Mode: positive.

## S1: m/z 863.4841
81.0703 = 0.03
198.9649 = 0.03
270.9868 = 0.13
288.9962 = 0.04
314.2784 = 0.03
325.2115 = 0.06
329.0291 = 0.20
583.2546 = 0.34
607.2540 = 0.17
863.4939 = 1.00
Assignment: No confident match or formula. Retention 9.1 min.

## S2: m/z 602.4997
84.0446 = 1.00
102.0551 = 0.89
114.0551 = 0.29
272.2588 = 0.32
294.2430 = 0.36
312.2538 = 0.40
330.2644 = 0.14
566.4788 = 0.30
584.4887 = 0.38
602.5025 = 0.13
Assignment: C34H68NO7+; most likely C34H67NO7 as [M+H]+. No structure assigned. Estimated probability 0.96. Retention 9.1 min.
Fragment ions: 84.0446 C4H6NO+; 102.0551 C4H8NO2+; 114.0551 C5H8NO2+; 272.2588 C16H34NO2+; 294.2430 C18H32NO2+; 312.2538 C18H34NO3+; 330.2644 C18H36NO4+; 566.4788 C34H64NO5+ (loss of 2 H2O); 584.4887 C34H66NO6+ (loss of H2O); 602.5025 C34H68NO7+ (precursor)

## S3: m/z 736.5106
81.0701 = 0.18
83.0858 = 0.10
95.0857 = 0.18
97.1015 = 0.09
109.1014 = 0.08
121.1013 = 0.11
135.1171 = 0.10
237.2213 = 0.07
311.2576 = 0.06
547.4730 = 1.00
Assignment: [M+NH4]+ of PG 32:2, C38H71O10P (rule-based lipid annotation). Sum composition; the individual chains are not resolved. Retention 9.1 min.
Fragment ions: 81.0701 C6H9+; 83.0858 C6H11+; 95.0857 C7H11+; 97.1015 C7H13+; 109.1014 C8H13+; 121.1013 C9H13+; 135.1171 C10H15+; 237.2213 C16H29O+; 311.2576 C19H35O3+; 547.4730 C35H63O4+

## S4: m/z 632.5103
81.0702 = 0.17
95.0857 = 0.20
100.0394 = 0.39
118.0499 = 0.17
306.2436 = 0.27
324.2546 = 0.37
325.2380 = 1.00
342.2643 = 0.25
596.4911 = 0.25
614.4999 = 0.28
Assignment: C35H70NO8+; most likely C35H69NO8 as [M+H]+. No structure assigned. Estimated probability 0.92. Retention 9.1 min.
Fragment ions: 81.0702 C6H9+; 95.0857 C7H11+; 100.0394 C4H6NO2+; 118.0499 C4H8NO3+; 306.2436 C19H32NO2+; 324.2546 C19H34NO3+; 325.2380 C19H33O4+; 342.2643 C19H36NO4+; 596.4911 C35H66NO6+ (loss of 2 H2O); 614.4999 C35H68NO7+ (loss of H2O)

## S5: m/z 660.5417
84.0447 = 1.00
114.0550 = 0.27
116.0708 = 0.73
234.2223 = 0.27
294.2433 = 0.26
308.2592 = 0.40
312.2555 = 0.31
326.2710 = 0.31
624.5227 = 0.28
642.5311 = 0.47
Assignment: Level 4: C37H73NO8 | [M+H]+. Retention 9.3 min.
Fragment ions: 84.0447 C4H6NO+; 114.0550 C5H8NO2+; 116.0708 C5H10NO2+; 234.2223 C16H28N+; 294.2433 C18H32NO2+; 308.2592 C19H34NO2+; 624.5227 C37H70NO6+ (loss of 2 H2O); 642.5311 C37H72NO7+ (loss of H2O)

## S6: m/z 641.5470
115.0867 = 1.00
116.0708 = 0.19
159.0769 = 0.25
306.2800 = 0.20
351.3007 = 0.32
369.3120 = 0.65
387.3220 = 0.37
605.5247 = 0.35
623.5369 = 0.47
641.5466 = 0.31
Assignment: C37H73N2O6+; most likely C37H72N2O6 as [M+H]+. No structure assigned. Estimated probability 0.93. Retention 9.3 min.
Fragment ions: 115.0867 C5H11N2O+; 116.0708 C5H10NO2+; 159.0769 C6H11N2O3+; 306.2800 C20H36NO+; 351.3007 C21H39N2O2+; 369.3120 C21H41N2O3+; 387.3220 C21H43N2O4+; 605.5247 C37H69N2O4+ (loss of 2 H2O); 623.5369 C37H71N2O5+ (loss of H2O); 641.5466 C37H73N2O6+ (precursor)
Possible structures for C37H72N2O6 [M+H]+ (probability): CCCCCCCCCCCCCC(O)CC(=O)OC(CCCCCCCCCCCCC)CC(=O)NC(CCCN)C(=O)O (in silico): 0.09; CC(C)CCCCCCCCCCC(O)CC(=O)OC(CCCCCCCCCCC(C)C)CC(=O)NC(CCCN)C(=O)O (in silico): 0.04; something else: 0.87

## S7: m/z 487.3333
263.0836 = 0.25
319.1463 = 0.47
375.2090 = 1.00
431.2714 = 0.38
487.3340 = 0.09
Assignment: C30H48O3P+; most likely C30H47O3P as [M+H]+. No structure assigned. Estimated probability 0.98. Retention 9.4 min.
Fragment ions: 263.0836 C14H16O3P+; 319.1463 C18H24O3P+; 375.2090 C22H32O3P+; 431.2714 C26H40O3P+ (loss of C4H8); 487.3340 C30H48O3P+ (precursor)
Possible structures for C30H47O3P [M+H]+ (probability): CCP(=O)(Oc1ccc(C(C)(C)C)cc1C(C)(C)C)Oc1ccc(C(C)(C)C)cc1C(C)(C)C (in silico): 0.08; bis(2,4-ditert-butyl-6-methylphenyl) hydrogen phosphite, Cc1cc(C(C)(C)C)cc(C(C)(C)C)c1OP(O)Oc1c(C)cc(C(C)(C)C)cc1C(C)(C)C: 0.06; bis(2,4-ditert-butylphenyl) ethyl phosphite, CCOP(Oc1ccc(C(C)(C)C)cc1C(C)(C)C)Oc1ccc(C(C)(C)C)cc1C(C)(C)C: 0.04; bis(2,6-ditert-butyl-4-methylphenyl) hydrogen phosphite, Cc1cc(C(C)(C)C)c(OP(O)Oc2c(C(C)(C)C)cc(C)cc2C(C)(C)C)c(C(C)(C)C)c1: 0.04; something else: 0.78

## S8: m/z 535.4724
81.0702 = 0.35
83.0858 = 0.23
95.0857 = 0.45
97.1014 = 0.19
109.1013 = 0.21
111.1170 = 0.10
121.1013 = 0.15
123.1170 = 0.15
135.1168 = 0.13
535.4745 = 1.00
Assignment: Tentative composition C34H63O4+. Retention 9.4 min.
Fragment ions: 81.0702 C6H9+; 83.0858 C6H11+; 95.0857 C7H11+; 97.1014 C7H13+; 109.1013 C8H13+; 111.1170 C8H15+; 121.1013 C9H13+; 123.1170 C9H15+; 135.1168 C10H15+; 535.4745 C34H63O4+ (precursor)

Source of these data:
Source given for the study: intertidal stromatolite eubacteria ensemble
Mass spectrometer: Q Exactive
Preparation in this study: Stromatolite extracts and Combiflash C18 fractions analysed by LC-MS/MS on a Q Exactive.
Run details: setting: intertidal pool
Project: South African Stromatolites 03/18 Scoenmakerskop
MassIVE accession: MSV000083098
